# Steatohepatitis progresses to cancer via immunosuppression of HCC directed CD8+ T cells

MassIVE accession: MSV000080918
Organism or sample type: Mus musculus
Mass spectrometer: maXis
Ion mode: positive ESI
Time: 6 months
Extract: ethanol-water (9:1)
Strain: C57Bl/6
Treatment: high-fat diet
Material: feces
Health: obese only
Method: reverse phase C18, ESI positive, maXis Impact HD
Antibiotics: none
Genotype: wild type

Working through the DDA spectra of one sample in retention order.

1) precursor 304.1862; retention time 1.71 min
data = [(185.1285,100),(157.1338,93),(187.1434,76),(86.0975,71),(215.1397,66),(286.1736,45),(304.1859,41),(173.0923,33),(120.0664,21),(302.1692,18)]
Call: C13H26N3O5+; most likely C13H25N3O5 as [M+H]+. No structure assigned. (p = 0.92).
Annotated peaks: 86.0975 C5H12N+ | 120.0664 C4H10NO3+ | 157.1338 C8H17N2O+ | 173.0923 C7H13N2O3+ | 185.1285 C9H17N2O2+ | 187.1434 C9H19N2O2+ | 215.1397 C10H19N2O3+ (C3H7NO2 lost) | 304.1859 C13H26N3O5+ (precursor)

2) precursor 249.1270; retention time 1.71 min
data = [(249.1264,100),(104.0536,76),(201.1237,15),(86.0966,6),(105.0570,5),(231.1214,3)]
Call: Formula C10H20N2O3S, ion [M+H]+. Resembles met-val (CSCCC(N)C(=O)NC(C(=O)O)C(C)C) but not peak for peak; possibly an isomer. Class: Organic acids and derivatives / Carboxylic acids and derivatives.
Annotated peaks: 86.0966 C5H12N+ | 104.0536 C4H10NS+ | 201.1237 C9H17N2O3+ (CH4S lost) | 249.1264 C10H21N2O3S+ (precursor)

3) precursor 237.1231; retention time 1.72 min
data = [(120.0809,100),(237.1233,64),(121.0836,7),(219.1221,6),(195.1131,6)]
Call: C12H17N2O3+; most likely C12H16N2O3 as [M+H]+. No structure assigned. Likely class: Carboxylic acids and derivatives. (p = 0.96).
Annotated peaks: 120.0809 C8H10N+ | 195.1131 C10H15N2O2+ (C2H2O lost) | 237.1233 C12H17N2O3+ (precursor)

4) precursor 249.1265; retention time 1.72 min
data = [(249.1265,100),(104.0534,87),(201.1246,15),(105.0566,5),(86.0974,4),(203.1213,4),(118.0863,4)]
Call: Tentative: met-val (C10H20N2O3S, [M+H]+), CSCCC(N)C(=O)NC(C(=O)O)C(C)C, or a close isomer. (Organic acids and derivatives > Carboxylic acids and derivatives).
Annotated peaks: 86.0974 C5H12N+ | 104.0534 C4H10NS+ | 118.0863 C5H12NO2+ | 201.1246 C9H17N2O3+ (CH4S lost) | 203.1213 C9H19N2OS+ (CH2O2 lost) | 249.1265 C10H21N2O3S+ (precursor)

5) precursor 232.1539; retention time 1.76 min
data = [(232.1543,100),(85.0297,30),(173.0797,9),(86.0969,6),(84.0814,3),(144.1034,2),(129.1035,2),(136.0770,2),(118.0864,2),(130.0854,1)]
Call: acylcarnitine; CAR 4:0; C11H21NO4; [M+H]+.
Annotated peaks: 84.0814 C5H10N+ | 86.0969 C5H12N+ | 118.0864 C5H12NO2+ | 232.1543 C11H22NO4+ (precursor)

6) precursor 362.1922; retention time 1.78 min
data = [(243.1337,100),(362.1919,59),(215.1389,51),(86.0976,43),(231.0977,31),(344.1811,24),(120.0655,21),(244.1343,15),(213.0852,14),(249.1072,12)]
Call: C15H28N3O7+; most likely C15H27N3O7 as [M+H]+. No structure assigned. Likely class: Polypeptides. (p = 0.98).
Annotated peaks: 120.0655 C4H10NO3+ | 215.1389 C10H19N2O3+ | 231.0977 C9H15N2O5+ | 243.1337 C11H19N2O4+ | 249.1072 C9H17N2O6+ | 344.1811 C15H26N3O6+ (H2O lost) | 362.1919 C15H28N3O7+ (precursor)

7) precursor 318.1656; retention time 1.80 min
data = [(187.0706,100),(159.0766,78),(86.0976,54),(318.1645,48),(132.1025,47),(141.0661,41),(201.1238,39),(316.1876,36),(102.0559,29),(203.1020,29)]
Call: Composition C13H24N3O6+; not identified further. (p = 0.94).
Ranked candidates for C13H23N3O6 [M+H]+: Asp-Ala-Ile, CCC(C)C(NC(=O)C(C)NC(=O)C(N)CC(=O)O)C(=O)O 0.14 | Gly-Glu-Leu, CC(C)CC(NC(=O)C(CCC(=O)O)NC(=O)CN)C(=O)O 0.08 | Gly-Glu-Ile, CCC(C)C(NC(=O)C(CCC(=O)O)NC(=O)CN)C(=O)O 0.07 | Glu-Gly-Ile, CCC(C)C(NC(=O)CNC(=O)C(N)CCC(=O)O)C(=O)O 0.07 | Ala-Asp-Ile, CCC(C)C(NC(=O)C(CC(=O)O)NC(=O)C(C)N)C(=O)O 0.06 | none of these 0.58
Annotated peaks: 102.0559 C4H8NO2+ | 132.1025 C6H14NO2+ | 141.0661 C6H9N2O2+ | 159.0766 C6H11N2O3+ | 187.0706 C7H11N2O4+ | 201.1238 C9H17N2O3+ | 203.1020 C8H15N2O4+ | 318.1645 C13H24N3O6+ (precursor)

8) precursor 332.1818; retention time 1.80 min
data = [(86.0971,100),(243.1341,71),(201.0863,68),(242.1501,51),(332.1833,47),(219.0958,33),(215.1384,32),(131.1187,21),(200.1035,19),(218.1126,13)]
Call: C14H26N3O6+; most likely C14H25N3O6 as [M+H]+. No structure assigned. (p = 0.93).
Annotated peaks: 86.0971 C5H12N+ | 131.1187 C6H15N2O+ | 200.1035 C8H14N3O3+ | 201.0863 C8H13N2O4+ | 215.1384 C10H19N2O3+ | 242.1501 C11H20N3O3+ (C3H6O3 lost) | 243.1341 C11H19N2O4+ (C3H7NO2 lost) | 332.1833 C14H26N3O6+ (precursor)

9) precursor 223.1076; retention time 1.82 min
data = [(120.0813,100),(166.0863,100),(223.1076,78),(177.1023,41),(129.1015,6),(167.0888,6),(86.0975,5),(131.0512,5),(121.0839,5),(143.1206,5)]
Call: Putatively Glycyl-L-phenylalanine (C11H14N2O3, [M+H]+): NCC(=O)NC(Cc1ccccc1)C(=O)O Regioisomers cannot be ruled out by MS2. Belongs to Organic acids and derivatives / Carboxylic acids and derivatives.
Annotated peaks: 120.0813 C8H10N+ phenylalanine immonium | 166.0863 C9H12NO2+ (C2H3NO lost) | 177.1023 C10H13N2O+ (CH2O2 lost) | 223.1076 C11H15N2O3+ (precursor)

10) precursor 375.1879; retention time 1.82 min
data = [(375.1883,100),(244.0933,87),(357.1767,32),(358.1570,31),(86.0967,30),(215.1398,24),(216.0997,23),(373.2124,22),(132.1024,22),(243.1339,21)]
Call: C15H27N4O7+; most likely C15H26N4O7 as [M+H]+. No structure assigned. (p = 0.97).
Annotated peaks: 86.0967 C5H12N+ | 132.1024 C6H14NO2+ | 215.1398 C10H19N2O3+ | 243.1339 C11H19N2O4+ | 244.0933 C9H14N3O5+ | 357.1767 C15H25N4O6+ (H2O lost) | 375.1883 C15H27N4O7+ (precursor)

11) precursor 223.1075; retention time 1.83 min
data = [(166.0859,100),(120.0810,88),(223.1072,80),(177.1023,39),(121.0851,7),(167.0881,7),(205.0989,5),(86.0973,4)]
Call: Neutral formula C11H14N2O3 ([M+H]+); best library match Glycyl-L-phenylalanine, SMILES NCC(=O)NC(Cc1ccccc1)C(=O)O. A positional isomer or stereoisomer could give the same spectrum. Class: Carboxylic acids and derivatives.
Annotated peaks: 120.0810 C8H10N+ phenylalanine immonium | 166.0859 C9H12NO2+ (C2H3NO lost) | 177.1023 C10H13N2O+ (CH2O2 lost) | 223.1072 C11H15N2O3+ (precursor)

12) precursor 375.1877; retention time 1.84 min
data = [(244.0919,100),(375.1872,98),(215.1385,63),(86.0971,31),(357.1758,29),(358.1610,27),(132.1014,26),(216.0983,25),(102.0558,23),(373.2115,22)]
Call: C15H27N4O7+; most likely C15H26N4O7 as [M+H]+. No structure assigned. (p = 0.96).
Annotated peaks: 86.0971 C5H12N+ | 102.0558 C4H8NO2+ | 132.1014 C6H14NO2+ | 215.1385 C10H19N2O3+ | 216.0983 C8H14N3O4+ | 244.0919 C9H14N3O5+ | 357.1758 C15H25N4O6+ (H2O lost) | 358.1610 C15H24N3O7+ (NH3 lost) | 375.1872 C15H27N4O7+ (precursor)

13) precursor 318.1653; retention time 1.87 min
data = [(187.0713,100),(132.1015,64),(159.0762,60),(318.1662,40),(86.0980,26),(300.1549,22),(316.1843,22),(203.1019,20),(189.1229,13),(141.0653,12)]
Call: C13H24N3O6+; most likely C13H23N3O6 as [M+H]+. No structure assigned. (p = 0.95).
Annotated peaks: 132.1015 C6H14NO2+ | 141.0653 C6H9N2O2+ | 159.0762 C6H11N2O3+ | 187.0713 C7H11N2O4+ | 189.1229 C8H17N2O3+ | 203.1019 C8H15N2O4+ | 300.1549 C13H22N3O5+ (H2O lost) | 318.1662 C13H24N3O6+ (precursor)

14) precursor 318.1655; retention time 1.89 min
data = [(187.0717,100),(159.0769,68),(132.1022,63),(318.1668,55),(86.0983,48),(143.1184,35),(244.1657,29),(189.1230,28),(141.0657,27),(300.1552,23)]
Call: C13H24N3O6+; most likely C13H23N3O6 as [M+H]+. No structure assigned. (p = 0.99).
Annotated peaks: 132.1022 C6H14NO2+ | 141.0657 C6H9N2O2+ | 143.1184 C7H15N2O+ | 159.0769 C6H11N2O3+ | 187.0717 C7H11N2O4+ | 189.1230 C8H17N2O3+ | 244.1657 C11H22N3O3+ (C2H2O3 lost) | 300.1552 C13H22N3O5+ (H2O lost) | 318.1668 C13H24N3O6+ (precursor)

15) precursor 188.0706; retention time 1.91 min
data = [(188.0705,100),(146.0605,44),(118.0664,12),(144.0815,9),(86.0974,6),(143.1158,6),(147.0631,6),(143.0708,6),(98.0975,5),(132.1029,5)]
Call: Composition C11H10NO2+; not identified further. (p = 1.00).
Annotated peaks: 144.0815 C10H10N+ (CO2 lost) | 146.0605 C9H8NO+ (C2H2O lost) | 188.0705 C11H10NO2+ (precursor)

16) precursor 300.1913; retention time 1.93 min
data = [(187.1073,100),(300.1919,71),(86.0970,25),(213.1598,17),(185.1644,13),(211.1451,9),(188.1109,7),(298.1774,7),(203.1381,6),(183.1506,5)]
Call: C14H26N3O4+; most likely C14H25N3O4 as [M+H]+. No structure assigned. (p = 0.94).
Ranked candidates for C14H25N3O4 [M+H]+: Ile-Pro-Ala, CCC(C)C(N)C(=O)N1CCCC1C(=O)NC(C)C(=O)O 0.15 | Leu-Pro-Ala, CC(C)CC(N)C(=O)N1CCCC1C(=O)NC(C)C(=O)O 0.10 | none of these 0.75
Annotated peaks: 86.0970 C5H12N+ | 185.1644 C10H21N2O+ | 187.1073 C8H15N2O3+ | 211.1451 C11H19N2O2+ (C3H7NO2 lost) | 213.1598 C11H21N2O2+ (C3H5NO2 lost) | 300.1919 C14H26N3O4+ (precursor)

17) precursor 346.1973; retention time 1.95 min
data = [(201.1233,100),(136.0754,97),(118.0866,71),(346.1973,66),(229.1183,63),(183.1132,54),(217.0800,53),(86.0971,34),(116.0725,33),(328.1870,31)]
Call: C15H28N3O6+; most likely C15H27N3O6 as [M+H]+. No structure assigned. (p = 0.96).
Ranked candidates for C15H27N3O6 [M+H]+: Glu-Val-Val, CC(C)C(NC(=O)C(NC(=O)C(N)CCC(=O)O)C(C)C)C(=O)O 0.16 | none of these 0.84
Annotated peaks: 86.0971 C5H12N+ | 118.0866 C5H12NO2+ | 136.0754 C8H10NO+ | 183.1132 C9H15N2O2+ | 201.1233 C9H17N2O3+ | 229.1183 C10H17N2O4+ | 328.1870 C15H26N3O5+ (H2O lost) | 346.1973 C15H28N3O6+ (precursor)

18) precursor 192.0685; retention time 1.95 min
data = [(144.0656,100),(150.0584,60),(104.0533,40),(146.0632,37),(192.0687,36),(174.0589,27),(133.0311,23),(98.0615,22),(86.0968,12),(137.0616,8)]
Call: C7H13NO3S, [M+H]+: N-acetyl-dl-methionine or an isomer (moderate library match). S(C)CCC(N=C(C)O)C(=O)O. Belongs to Organic acids and derivatives > Carboxylic acids and derivatives.
Annotated peaks: 104.0533 C4H10NS+ (C3H4O3 lost) | 133.0311 C5H9O2S+ (C2H5NO lost) | 144.0656 C6H10NO3+ (CH4S lost) | 146.0632 C6H12NOS+ (CH2O2 lost) | 150.0584 C5H12NO2S+ (C2H2O lost) | 174.0589 C7H12NO2S+ (H2O lost) | 192.0687 C7H14NO3S+ (precursor)

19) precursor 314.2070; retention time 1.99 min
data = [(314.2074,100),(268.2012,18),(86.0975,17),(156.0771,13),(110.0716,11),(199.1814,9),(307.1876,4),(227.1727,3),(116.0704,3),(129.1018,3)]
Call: Composition C15H28N3O4+; not identified further. (p = 0.96).
Annotated peaks: 86.0975 C5H12N+ | 110.0716 C5H8N3+ | 116.0704 C5H10NO2+ | 129.1018 C6H13N2O+ | 156.0771 C6H10N3O2+ | 199.1814 C11H23N2O+ | 268.2012 C14H26N3O2+ (CH2O2 lost) | 314.2074 C15H28N3O4+ (precursor)

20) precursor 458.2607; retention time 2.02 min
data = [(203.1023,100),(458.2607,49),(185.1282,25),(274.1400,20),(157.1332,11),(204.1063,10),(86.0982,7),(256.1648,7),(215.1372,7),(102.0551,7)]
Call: C20H36N5O7+; most likely C20H35N5O7 as [M+H]+. No structure assigned. Likely class: Polypeptides. (p = 0.93).
Ranked candidates for C20H35N5O7 [M+H]+: CC(C)CC(NC(=O)C(C)N)C(=O)NC(C)C(=O)N1CCCC1C(=O)NC(CO)C(=O)O (in silico) 0.12 | CCC(C)C(NC(=O)C(C)N)C(=O)NC(C)C(=O)N1CCCC1C(=O)NC(CO)C(=O)O (in silico) 0.04 | none of these 0.84
Annotated peaks: 102.0551 C4H8NO2+ | 157.1332 C8H17N2O+ | 185.1282 C9H17N2O2+ | 203.1023 C8H15N2O4+ | 256.1648 C12H22N3O3+ | 274.1400 C11H20N3O5+ | 458.2607 C20H36N5O7+ (precursor)

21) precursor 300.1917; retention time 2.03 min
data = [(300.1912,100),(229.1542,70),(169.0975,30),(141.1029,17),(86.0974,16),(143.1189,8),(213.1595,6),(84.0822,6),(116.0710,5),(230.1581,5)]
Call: C14H26N3O4+; most likely C14H25N3O4 as [M+H]+. No structure assigned. (p = 0.97).
Ranked candidates for C14H25N3O4 [M+H]+: Ala-Pro-Ile, CCC(C)C(NC(=O)C1CCCN1C(=O)C(C)N)C(=O)O 0.14 | Ala-Pro-Leu, CC(C)CC(NC(=O)C1CCCN1C(=O)C(C)N)C(=O)O 0.07 | none of these 0.79
Annotated peaks: 86.0974 C5H12N+ | 116.0710 C5H10NO2+ | 141.1029 C7H13N2O+ | 143.1189 C7H15N2O+ | 169.0975 C8H13N2O2+ | 213.1595 C11H21N2O2+ (C3H5NO2 lost) | 229.1542 C11H21N2O3+ (C3H5NO lost) | 300.1912 C14H26N3O4+ (precursor)

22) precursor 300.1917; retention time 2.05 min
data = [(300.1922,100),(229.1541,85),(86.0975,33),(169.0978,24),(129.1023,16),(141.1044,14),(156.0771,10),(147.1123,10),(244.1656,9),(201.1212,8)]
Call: C14H26N3O4+; most likely C14H25N3O4 as [M+H]+. No structure assigned. (p = 0.97).
Ranked candidates for C14H25N3O4 [M+H]+: Ala-Pro-Ile, CCC(C)C(NC(=O)C1CCCN1C(=O)C(C)N)C(=O)O 0.14 | Ala-Pro-Leu, CC(C)CC(NC(=O)C1CCCN1C(=O)C(C)N)C(=O)O 0.07 | none of these 0.79
Annotated peaks: 86.0975 C5H12N+ | 129.1023 C6H13N2O+ | 147.1123 C6H15N2O2+ | 156.0771 C6H10N3O2+ | 169.0978 C8H13N2O2+ | 229.1541 C11H21N2O3+ (C3H5NO lost) | 244.1656 C11H22N3O3+ (C3H4O lost) | 300.1922 C14H26N3O4+ (precursor)

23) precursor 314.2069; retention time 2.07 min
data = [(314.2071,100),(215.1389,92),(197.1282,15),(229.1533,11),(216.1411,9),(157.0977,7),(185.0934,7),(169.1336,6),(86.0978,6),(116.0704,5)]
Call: C15H28N3O4+; most likely C15H27N3O4 as [M+H]+. No structure assigned. (p = 0.93).
Ranked candidates for C15H27N3O4 [M+H]+: Val-Pro-Val, CC(C)C(N)C(=O)N1CCCC1C(=O)NC(C(=O)O)C(C)C 0.10 | none of these 0.90
Annotated peaks: 116.0704 C5H10NO2+ | 157.0977 C7H13N2O2+ | 169.1336 C9H17N2O+ | 197.1282 C10H17N2O2+ | 215.1389 C10H19N2O3+ (C5H9NO lost) | 314.2071 C15H28N3O4+ (precursor)

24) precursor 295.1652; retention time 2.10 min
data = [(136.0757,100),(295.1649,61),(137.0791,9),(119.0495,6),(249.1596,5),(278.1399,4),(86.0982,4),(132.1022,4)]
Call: C15H22N2O4, seen as [M+H]+. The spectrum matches H-Tyr-Leu-OH, CC(C)CC(NC(=O)C(N)Cc1ccc(O)cc1)C(=O)O (MSI level 2). Could also be H-Tyr-Ile-OH (CCC(C)C(NC(=O)C(N)Cc1ccc(O)cc1)C(=O)O). (Organic acids and derivatives / Carboxylic acids and derivatives).
Annotated peaks: 119.0495 C8H7O+ | 132.1022 C6H14NO2+ | 136.0757 C8H10NO+ | 249.1596 C14H21N2O2+ (CH2O2 lost) | 278.1399 C15H20NO4+ (NH3 lost) | 295.1649 C15H23N2O4+ (precursor)

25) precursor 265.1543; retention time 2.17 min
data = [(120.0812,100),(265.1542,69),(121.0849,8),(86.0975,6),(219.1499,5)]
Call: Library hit: Phenylalanylvaline; C14H20N2O3; [M+H]+; N(C(=O)C(N)Cc1ccccc1)C(C(=O)O)C(C)C. Compound class: Carboxylic acids and derivatives.
Annotated peaks: 86.0975 C5H12N+ | 120.0812 C8H10N+ phenylalanine immonium | 219.1499 C13H19N2O+ (CH2O2 lost) | 265.1542 C14H21N2O3+ (precursor)

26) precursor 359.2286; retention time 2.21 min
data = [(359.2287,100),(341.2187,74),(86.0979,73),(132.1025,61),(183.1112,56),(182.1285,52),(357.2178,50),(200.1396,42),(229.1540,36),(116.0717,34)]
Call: C16H31N4O5+; most likely C16H30N4O5 as [M+H]+. No structure assigned. (p = 0.96).
Annotated peaks: 116.0717 C5H10NO2+ | 132.1025 C6H14NO2+ | 182.1285 C9H16N3O+ | 200.1396 C9H18N3O2+ | 229.1540 C11H21N2O3+ | 341.2187 C16H29N4O4+ (H2O lost) | 359.2287 C16H31N4O5+ (precursor)

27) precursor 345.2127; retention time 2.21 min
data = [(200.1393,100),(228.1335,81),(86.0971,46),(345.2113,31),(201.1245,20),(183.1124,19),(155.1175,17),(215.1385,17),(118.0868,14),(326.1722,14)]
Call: C15H29N4O5+; most likely C15H28N4O5 as [M+H]+. No structure assigned. (p = 0.74).
Annotated peaks: 86.0971 C5H12N+ | 118.0868 C5H12NO2+ | 155.1175 C8H15N2O+ | 183.1124 C9H15N2O2+ | 200.1393 C9H18N3O2+ | 201.1245 C9H17N2O3+ | 215.1385 C10H19N2O3+ | 228.1335 C10H18N3O3+ | 345.2113 C15H29N4O5+ (precursor)

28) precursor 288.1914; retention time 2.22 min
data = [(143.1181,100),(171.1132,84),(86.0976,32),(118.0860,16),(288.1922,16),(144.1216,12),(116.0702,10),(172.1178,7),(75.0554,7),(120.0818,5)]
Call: C13H26N3O4+; most likely C13H25N3O4 as [M+H]+. No structure assigned. (p = 0.98).
Ranked candidates for C13H25N3O4 [M+H]+: Gly-Ile-Val, CCC(C)C(NC(=O)CN)C(=O)NC(C(=O)O)C(C)C 0.17 | Gly-Leu-Val, CC(C)CC(NC(=O)CN)C(=O)NC(C(=O)O)C(C)C 0.09 | Gly-Val-Ile, CCC(C)C(NC(=O)C(NC(=O)CN)C(C)C)C(=O)O 0.03 | none of these 0.71
Annotated peaks: 75.0554 C2H7N2O+ | 116.0702 C5H10NO2+ | 118.0860 C5H12NO2+ | 120.0818 C8H10N+ | 143.1181 C7H15N2O+ | 171.1132 C8H15N2O2+ | 288.1922 C13H26N3O4+ (precursor)

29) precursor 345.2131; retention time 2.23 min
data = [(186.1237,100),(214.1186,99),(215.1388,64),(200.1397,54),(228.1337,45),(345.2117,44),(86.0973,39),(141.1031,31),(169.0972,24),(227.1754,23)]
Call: C15H29N4O5+; most likely C15H28N4O5 as [M+H]+. No structure assigned. (p = 0.98).
Ranked candidates for C15H28N4O5 [M+H]+: Asn-Val-Ile, CCC(C)C(NC(=O)C(NC(=O)C(N)CC(N)=O)C(C)C)C(=O)O 0.07 | Asn-Val-Leu, CC(C)CC(NC(=O)C(NC(=O)C(N)CC(N)=O)C(C)C)C(=O)O 0.05 | Asn-Ile-Val, CCC(C)C(NC(=O)C(N)CC(N)=O)C(=O)NC(C(=O)O)C(C)C 0.03 | none of these 0.85
Annotated peaks: 86.0973 C5H12N+ | 141.1031 C7H13N2O+ | 169.0972 C8H13N2O2+ | 186.1237 C8H16N3O2+ | 200.1397 C9H18N3O2+ | 214.1186 C9H16N3O3+ | 215.1388 C10H19N2O3+ | 227.1754 C12H23N2O2+ | 228.1337 C10H18N3O3+ | 345.2117 C15H29N4O5+ (precursor)

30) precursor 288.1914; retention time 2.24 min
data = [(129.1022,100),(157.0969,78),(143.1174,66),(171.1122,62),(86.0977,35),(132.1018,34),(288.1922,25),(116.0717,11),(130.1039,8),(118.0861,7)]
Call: C13H26N3O4+; most likely C13H25N3O4 as [M+H]+. No structure assigned. Likely class: Carboxylic acids and derivatives. (p = 0.99).
Ranked candidates for C13H25N3O4 [M+H]+: Gly-Val-Leu, CC(C)CC(NC(=O)C(NC(=O)CN)C(C)C)C(=O)O 0.16 | Gly-Leu-Val, CC(C)CC(NC(=O)CN)C(=O)NC(C(=O)O)C(C)C 0.11 | Gly-Val-Ile, CCC(C)C(NC(=O)C(NC(=O)CN)C(C)C)C(=O)O 0.09 | Gly-Ile-Val, CCC(C)C(NC(=O)CN)C(=O)NC(C(=O)O)C(C)C 0.07 | none of these 0.57
Annotated peaks: 116.0717 C5H10NO2+ | 118.0861 C5H12NO2+ | 129.1022 C6H13N2O+ | 132.1018 C6H14NO2+ | 143.1174 C7H15N2O+ | 157.0969 C7H13N2O2+ | 171.1122 C8H15N2O2+ | 288.1922 C13H26N3O4+ (precursor)

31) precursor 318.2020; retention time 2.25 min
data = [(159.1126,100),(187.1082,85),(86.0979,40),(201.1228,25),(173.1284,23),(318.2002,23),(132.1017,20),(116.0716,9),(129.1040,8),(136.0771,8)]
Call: C14H28N3O5+; most likely C14H27N3O5 as [M+H]+. No structure assigned. Likely class: Carboxylic acids and derivatives. (p = 0.93).
Ranked candidates for C14H27N3O5 [M+H]+: Ser-Val-Leu, CC(C)CC(NC(=O)C(NC(=O)C(N)CO)C(C)C)C(=O)O 0.25 | Ser-Val-Ile, CCC(C)C(NC(=O)C(NC(=O)C(N)CO)C(C)C)C(=O)O 0.12 | none of these 0.63
Annotated peaks: 116.0716 C5H10NO2+ | 132.1017 C6H14NO2+ | 159.1126 C7H15N2O2+ | 173.1284 C8H17N2O2+ | 187.1082 C8H15N2O3+ | 201.1228 C9H17N2O3+ | 318.2002 C14H28N3O5+ (precursor)

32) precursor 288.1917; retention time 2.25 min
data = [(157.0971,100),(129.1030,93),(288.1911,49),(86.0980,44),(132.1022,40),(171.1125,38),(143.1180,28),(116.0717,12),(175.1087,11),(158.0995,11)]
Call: C13H26N3O4+; most likely C13H25N3O4 as [M+H]+. No structure assigned. Likely class: Carboxylic acids and derivatives. (p = 1.00).
Ranked candidates for C13H25N3O4 [M+H]+: Gly-Val-Leu, CC(C)CC(NC(=O)C(NC(=O)CN)C(C)C)C(=O)O 0.16 | Gly-Leu-Val, CC(C)CC(NC(=O)CN)C(=O)NC(C(=O)O)C(C)C 0.11 | Gly-Val-Ile, CCC(C)C(NC(=O)C(NC(=O)CN)C(C)C)C(=O)O 0.09 | Gly-Ile-Val, CCC(C)C(NC(=O)CN)C(=O)NC(C(=O)O)C(C)C 0.07 | none of these 0.57
Annotated peaks: 116.0717 C5H10NO2+ | 129.1030 C6H13N2O+ | 132.1022 C6H14NO2+ | 143.1180 C7H15N2O+ | 157.0971 C7H13N2O2+ | 171.1125 C8H15N2O2+ | 175.1087 C7H15N2O3+ | 288.1911 C13H26N3O4+ (precursor)

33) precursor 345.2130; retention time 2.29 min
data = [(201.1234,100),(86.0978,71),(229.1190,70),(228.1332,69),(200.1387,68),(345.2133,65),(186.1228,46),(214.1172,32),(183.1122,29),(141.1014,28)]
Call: C15H29N4O5+; most likely C15H28N4O5 as [M+H]+. No structure assigned. (p = 0.98).
Annotated peaks: 183.1122 C9H15N2O2+ | 200.1387 C9H18N3O2+ | 201.1234 C9H17N2O3+ | 229.1190 C10H17N2O4+ | 345.2133 C15H29N4O5+ (precursor)

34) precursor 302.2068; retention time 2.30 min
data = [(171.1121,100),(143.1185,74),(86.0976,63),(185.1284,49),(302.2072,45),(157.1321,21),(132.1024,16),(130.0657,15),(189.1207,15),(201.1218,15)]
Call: C14H28N3O4+; most likely C14H27N3O4 as [M+H]+. No structure assigned. (p = 0.93).
Ranked candidates for C14H27N3O4 [M+H]+: Ala-Leu-Val, CC(C)CC(NC(=O)C(C)N)C(=O)NC(C(=O)O)C(C)C 0.17 | Ala-Ile-Val, CCC(C)C(NC(=O)C(C)N)C(=O)NC(C(=O)O)C(C)C 0.09 | Ala-Val-Leu, CC(C)CC(NC(=O)C(NC(=O)C(C)N)C(C)C)C(=O)O 0.03 | none of these 0.71
Annotated peaks: 130.0657 C9H8N+ | 132.1024 C6H14NO2+ | 143.1185 C7H15N2O+ | 171.1121 C8H15N2O2+ | 185.1284 C9H17N2O2+ | 302.2072 C14H28N3O4+ (precursor)

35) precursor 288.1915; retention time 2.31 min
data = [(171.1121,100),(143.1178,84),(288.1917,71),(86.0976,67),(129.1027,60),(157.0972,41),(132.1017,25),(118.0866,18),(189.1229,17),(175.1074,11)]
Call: C13H26N3O4+; most likely C13H25N3O4 as [M+H]+. No structure assigned. (p = 0.98).
Ranked candidates for C13H25N3O4 [M+H]+: Gly-Val-Leu, CC(C)CC(NC(=O)C(NC(=O)CN)C(C)C)C(=O)O 0.16 | Gly-Leu-Val, CC(C)CC(NC(=O)CN)C(=O)NC(C(=O)O)C(C)C 0.11 | Gly-Val-Ile, CCC(C)C(NC(=O)C(NC(=O)CN)C(C)C)C(=O)O 0.09 | Gly-Ile-Val, CCC(C)C(NC(=O)CN)C(=O)NC(C(=O)O)C(C)C 0.07 | none of these 0.57
Annotated peaks: 118.0866 C5H12NO2+ | 129.1027 C6H13N2O+ | 132.1017 C6H14NO2+ | 143.1178 C7H15N2O+ | 157.0972 C7H13N2O2+ | 171.1121 C8H15N2O2+ | 175.1074 C7H15N2O3+ | 189.1229 C8H17N2O3+ (C5H9NO lost) | 288.1917 C13H26N3O4+ (precursor)

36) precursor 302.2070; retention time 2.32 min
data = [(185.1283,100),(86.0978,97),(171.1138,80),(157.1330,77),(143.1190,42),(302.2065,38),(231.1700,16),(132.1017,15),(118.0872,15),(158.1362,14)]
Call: C14H28N3O4+; most likely C14H27N3O4 as [M+H]+. No structure assigned. (p = 0.98).
Ranked candidates for C14H27N3O4 [M+H]+: Ala-Leu-Val, CC(C)CC(NC(=O)C(C)N)C(=O)NC(C(=O)O)C(C)C 0.18 | Ala-Ile-Val, CCC(C)C(NC(=O)C(C)N)C(=O)NC(C(=O)O)C(C)C 0.09 | Ala-Val-Leu, CC(C)CC(NC(=O)C(NC(=O)C(C)N)C(C)C)C(=O)O 0.03 | none of these 0.70
Annotated peaks: 118.0872 C5H12NO2+ | 132.1017 C6H14NO2+ | 143.1190 C7H15N2O+ | 157.1330 C8H17N2O+ | 171.1138 C8H15N2O2+ | 185.1283 C9H17N2O2+ | 231.1700 C11H23N2O3+ (C3H5NO lost) | 302.2065 C14H28N3O4+ (precursor)

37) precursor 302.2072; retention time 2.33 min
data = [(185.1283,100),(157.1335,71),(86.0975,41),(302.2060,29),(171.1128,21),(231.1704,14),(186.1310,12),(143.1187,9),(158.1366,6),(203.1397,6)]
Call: C14H28N3O4+; most likely C14H27N3O4 as [M+H]+. No structure assigned. (p = 1.00).
Ranked candidates for C14H27N3O4 [M+H]+: Ala-Leu-Val, CC(C)CC(NC(=O)C(C)N)C(=O)NC(C(=O)O)C(C)C 0.18 | Ala-Ile-Val, CCC(C)C(NC(=O)C(C)N)C(=O)NC(C(=O)O)C(C)C 0.09 | Ala-Val-Leu, CC(C)CC(NC(=O)C(NC(=O)C(C)N)C(C)C)C(=O)O 0.03 | none of these 0.70
Annotated peaks: 86.0975 C5H12N+ | 143.1187 C7H15N2O+ | 157.1335 C8H17N2O+ | 171.1128 C8H15N2O2+ | 185.1283 C9H17N2O2+ | 203.1397 C9H19N2O3+ (C5H9NO lost) | 231.1704 C11H23N2O3+ (C3H5NO lost) | 302.2060 C14H28N3O4+ (precursor)

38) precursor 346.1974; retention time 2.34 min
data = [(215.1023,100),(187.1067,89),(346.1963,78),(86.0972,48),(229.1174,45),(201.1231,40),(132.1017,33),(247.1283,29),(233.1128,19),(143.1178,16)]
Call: C15H28N3O6+; most likely C15H27N3O6 as [M+H]+. No structure assigned. (p = 0.98).
Annotated peaks: 86.0972 C5H12N+ | 132.1017 C6H14NO2+ | 143.1178 C7H15N2O+ | 201.1231 C9H17N2O3+ | 215.1023 C9H15N2O4+ | 229.1174 C10H17N2O4+ | 233.1128 C9H17N2O5+ | 247.1283 C10H19N2O5+ (C5H9NO lost) | 346.1963 C15H28N3O6+ (precursor)
